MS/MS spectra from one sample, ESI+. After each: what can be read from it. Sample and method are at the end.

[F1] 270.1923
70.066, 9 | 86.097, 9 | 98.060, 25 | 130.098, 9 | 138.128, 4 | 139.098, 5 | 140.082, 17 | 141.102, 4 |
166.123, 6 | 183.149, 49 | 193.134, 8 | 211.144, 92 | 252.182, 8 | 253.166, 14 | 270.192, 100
Fragment formulas: 211.144 C11H19N2O2+, 183.149 C10H19N2O+, 140.082 C6H10N3O+, 98.060 C5H8NO+. Composition C12H24N5O2+; not identified further. Estimated probability 1.00. Observed at 7.0 min.

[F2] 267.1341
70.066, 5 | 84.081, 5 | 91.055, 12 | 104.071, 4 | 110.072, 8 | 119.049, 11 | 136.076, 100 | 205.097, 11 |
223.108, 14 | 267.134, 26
Fragment formulas: 136.076 C8H10NO+, 119.049 C8H7O+, 104.071 C4H10NO2+, 91.055 C7H7+, 84.081 C5H10N+, 70.066 C4H8N+. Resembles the [M+H]+ spectrum of H-Tyr-Leu-OH (CC(C)CC(NC(=O)C(N)Cc1ccc(O)cc1)C(=O)O, m/z 295.1652); the precursor differs by -C2H4. So [M+H]+ of C13H18N2O4. The scaffold is a hypothesis. Observed at 7.1 min.

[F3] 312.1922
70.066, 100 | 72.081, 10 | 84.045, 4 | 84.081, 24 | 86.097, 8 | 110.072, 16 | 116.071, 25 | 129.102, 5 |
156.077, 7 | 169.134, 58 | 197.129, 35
C15H26N3O4+; most likely C15H25N3O4 as [M+H]+. No structure assigned. Estimated probability 0.98. Observed at 7.2 min.
Candidates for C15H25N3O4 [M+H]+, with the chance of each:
  Pro-Val-Pro, CC(C)C(NC(=O)C1CCCN1)C(=O)N1CCCC1C(=O)O 30%
  Val-pro-pro, CC(C)C(N)C(=O)N1CCCC1C(=O)N1CCCC1C(=O)O 12%
  not listed 58%

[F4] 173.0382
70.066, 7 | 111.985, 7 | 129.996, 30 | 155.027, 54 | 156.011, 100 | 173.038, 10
Peaks explained: 156.011 C6H6NO2S+, 155.027 C6H7N2OS+. C6H9N2O2S+; most likely C6H8N2O2S as [M+H]+. No structure assigned. Estimated probability 0.93. Observed at 7.2 min.
Candidates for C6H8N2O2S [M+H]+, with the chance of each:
  2-aminoethyl 1,3-thiazole-4-carboxylate, NCCOC(=O)c1cscn1 10%
  not listed 90%

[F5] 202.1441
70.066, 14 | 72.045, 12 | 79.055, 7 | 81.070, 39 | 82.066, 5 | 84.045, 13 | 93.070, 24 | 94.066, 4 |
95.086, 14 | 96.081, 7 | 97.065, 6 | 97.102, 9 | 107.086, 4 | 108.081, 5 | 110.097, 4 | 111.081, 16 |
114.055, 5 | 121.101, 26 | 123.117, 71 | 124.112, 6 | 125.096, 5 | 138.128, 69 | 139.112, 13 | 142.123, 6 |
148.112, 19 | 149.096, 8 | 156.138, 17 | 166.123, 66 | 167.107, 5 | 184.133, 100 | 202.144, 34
C10H20NO3+; most likely C10H19NO3 as [M+H]+. No structure assigned. Estimated probability 0.78. Observed at 7.2 min.
Candidates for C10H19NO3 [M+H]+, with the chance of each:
  10-amino-9-oxodecanoic acid, NCC(=O)CCCCCCCC(=O)O 10%
  not listed 90%

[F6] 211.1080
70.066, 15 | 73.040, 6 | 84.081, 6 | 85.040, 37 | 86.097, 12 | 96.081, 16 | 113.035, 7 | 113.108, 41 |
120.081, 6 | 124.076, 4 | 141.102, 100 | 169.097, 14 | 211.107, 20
Composition C10H15N2O3+; not identified further. Estimated probability 0.94. Observed at 7.3 min.

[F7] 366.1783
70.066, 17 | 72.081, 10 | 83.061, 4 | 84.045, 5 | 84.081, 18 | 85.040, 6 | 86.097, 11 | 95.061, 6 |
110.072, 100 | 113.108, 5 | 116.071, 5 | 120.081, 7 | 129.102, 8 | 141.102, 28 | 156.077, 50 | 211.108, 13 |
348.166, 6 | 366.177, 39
Fragments: 156.077 C6H10N3O2+, 110.072 C5H8N3+. C16H24N5O5+; most likely C16H23N5O5 as [M+H]+. No structure assigned. Estimated probability 0.92. Observed at 7.3 min.

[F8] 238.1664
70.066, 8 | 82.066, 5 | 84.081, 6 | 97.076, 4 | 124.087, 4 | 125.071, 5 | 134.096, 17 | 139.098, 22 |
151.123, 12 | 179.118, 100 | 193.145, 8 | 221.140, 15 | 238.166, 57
Peaks explained: 179.118 C10H15N2O+, 139.098 C6H11N4+. C11H20N5O+; most likely C11H19N5O as [M+H]+. No structure assigned. Estimated probability 0.81. Observed at 7.3 min.

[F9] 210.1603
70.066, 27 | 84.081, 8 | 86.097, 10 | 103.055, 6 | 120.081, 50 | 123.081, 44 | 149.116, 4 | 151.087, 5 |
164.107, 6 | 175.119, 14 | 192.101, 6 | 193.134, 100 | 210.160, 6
Best ion formula, uncertain: C11H20N3O+. Estimated probability 0.60. Observed at 7.4 min.

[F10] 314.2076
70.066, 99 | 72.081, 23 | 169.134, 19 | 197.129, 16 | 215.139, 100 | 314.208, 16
C15H28N3O4+; most likely C15H27N3O4 as [M+H]+. No structure assigned. Likely class: Carboxylic acids and derivatives. Estimated probability 0.99. Observed at 7.5 min.
Candidates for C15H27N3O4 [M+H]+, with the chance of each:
  Val-Pro-Val, CC(C)C(N)C(=O)N1CCCC1C(=O)NC(C(=O)O)C(C)C 22%
  Pro-Val-Val, CC(C)C(NC(=O)C(NC(=O)C1CCCN1)C(C)C)C(=O)O 8%
  Val-Val-Pro, CC(C)C(N)C(=O)NC(C(=O)N1CCCC1C(=O)O)C(C)C 6%
  not listed 64%

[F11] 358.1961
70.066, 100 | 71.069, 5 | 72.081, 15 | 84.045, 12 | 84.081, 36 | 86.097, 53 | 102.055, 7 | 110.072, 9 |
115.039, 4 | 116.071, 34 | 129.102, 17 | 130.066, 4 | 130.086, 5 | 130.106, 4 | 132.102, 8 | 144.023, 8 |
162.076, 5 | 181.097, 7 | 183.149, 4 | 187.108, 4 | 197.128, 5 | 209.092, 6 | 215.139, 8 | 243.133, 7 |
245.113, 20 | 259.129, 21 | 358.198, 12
C16H28N3O6+; most likely C16H27N3O6 as [M+H]+. No structure assigned. Estimated probability 0.93. Observed at 7.5 min.

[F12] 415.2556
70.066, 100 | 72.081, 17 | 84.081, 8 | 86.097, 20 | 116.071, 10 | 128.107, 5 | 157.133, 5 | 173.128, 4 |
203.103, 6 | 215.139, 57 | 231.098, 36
C19H35N4O6+; most likely C19H34N4O6 as [M+H]+. No structure assigned. Estimated probability 0.92. Observed at 7.5 min.

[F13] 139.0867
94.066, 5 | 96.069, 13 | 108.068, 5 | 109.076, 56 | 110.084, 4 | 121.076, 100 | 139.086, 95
Fragment formulas: 121.076 C7H9N2+, 109.076 C6H9N2+, 94.066 C6H8N+. C7H11N2O+; most likely C7H10N2O as [M+H]+. No structure assigned. Estimated probability 0.93. Observed at 7.6 min.
Candidates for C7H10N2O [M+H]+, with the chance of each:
  2-(3-methylpyrazin-2-yl)ethanol, Cc1nccnc1CCO 30%
  2-(6-methylpyrazin-2-yl)ethanol, Cc1cncc(CCO)n1 21%
  2-(5-methylpyrazin-2-yl)ethanol, Cc1cnc(CCO)cn1 5%
  3-(2-methyl-1H-imidazol-5-yl)prop-2-en-1-ol, Cc1ncc(C=CCO)[nH]1 3%
  not listed 41%

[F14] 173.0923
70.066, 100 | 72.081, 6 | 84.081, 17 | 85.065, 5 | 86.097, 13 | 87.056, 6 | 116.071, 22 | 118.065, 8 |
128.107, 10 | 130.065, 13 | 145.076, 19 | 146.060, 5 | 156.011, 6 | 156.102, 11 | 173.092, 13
C7H13N2O3+; most likely C7H12N2O3 as [M+H]+. No structure assigned. Estimated probability 0.94. Observed at 7.6 min.
Candidates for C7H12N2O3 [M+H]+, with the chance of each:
  Glycyl-L-proline, NCC(=O)N1CCCC1C(=O)O 25%
  not listed 75%

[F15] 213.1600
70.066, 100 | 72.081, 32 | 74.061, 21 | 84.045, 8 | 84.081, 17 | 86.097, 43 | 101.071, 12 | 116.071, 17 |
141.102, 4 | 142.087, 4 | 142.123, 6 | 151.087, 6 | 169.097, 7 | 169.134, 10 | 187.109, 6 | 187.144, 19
Composition C11H21N2O2+; not identified further. Estimated probability 0.95. Observed at 7.6 min.

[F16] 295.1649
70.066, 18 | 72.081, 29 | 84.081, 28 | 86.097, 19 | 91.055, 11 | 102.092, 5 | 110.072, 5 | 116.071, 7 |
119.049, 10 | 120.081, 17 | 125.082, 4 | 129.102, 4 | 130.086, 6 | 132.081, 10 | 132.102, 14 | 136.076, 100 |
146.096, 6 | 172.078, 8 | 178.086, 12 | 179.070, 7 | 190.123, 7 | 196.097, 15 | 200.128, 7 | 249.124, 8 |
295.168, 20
Peaks explained: 136.076 C8H10NO+, 86.097 C5H12N+, 84.081 C5H10N+, 72.081 C4H10N+. C15H23N2O4+; most likely C15H22N2O4 as [M+H]+. No structure assigned. Estimated probability 0.90. Observed at 7.8 min.
Candidates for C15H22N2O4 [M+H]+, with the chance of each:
  COC(=O)C(Cc1ccc(O)cc1)NC(=O)C(N)C(C)C 53%
  not listed 47%

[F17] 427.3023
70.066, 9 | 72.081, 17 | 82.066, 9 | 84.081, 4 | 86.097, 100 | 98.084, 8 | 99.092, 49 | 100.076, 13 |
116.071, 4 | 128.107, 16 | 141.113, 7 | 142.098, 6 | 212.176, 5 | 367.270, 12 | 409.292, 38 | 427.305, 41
[M+H]+, C20H38N6O4, CC(=O)NC(CC(C)C)C(=O)NC(CC(C)C)C(=O)NC(C=O)CCCN=C(N)N, leupeptin [level 2] Isomers are not excluded. Observed at 7.8 min.

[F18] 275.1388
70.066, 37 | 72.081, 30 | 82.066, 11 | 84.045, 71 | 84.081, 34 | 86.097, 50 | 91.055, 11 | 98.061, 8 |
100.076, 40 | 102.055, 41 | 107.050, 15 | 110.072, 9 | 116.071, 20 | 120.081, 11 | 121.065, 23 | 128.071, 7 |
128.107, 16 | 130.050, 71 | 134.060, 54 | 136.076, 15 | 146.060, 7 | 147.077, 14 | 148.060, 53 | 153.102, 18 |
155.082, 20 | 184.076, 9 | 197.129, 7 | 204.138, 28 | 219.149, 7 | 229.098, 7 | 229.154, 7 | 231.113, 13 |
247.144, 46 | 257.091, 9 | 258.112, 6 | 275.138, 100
Best ion formula, uncertain: C15H19N2O3+. Another ion of the same compound would help confirm this. Estimated probability 0.89. Observed at 7.9 min.

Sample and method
Sample origin: Streptomyces cattleya
Acquired on: Q Exactive
Extract: methanol
Genotype: wild type
Medium: R5A
Data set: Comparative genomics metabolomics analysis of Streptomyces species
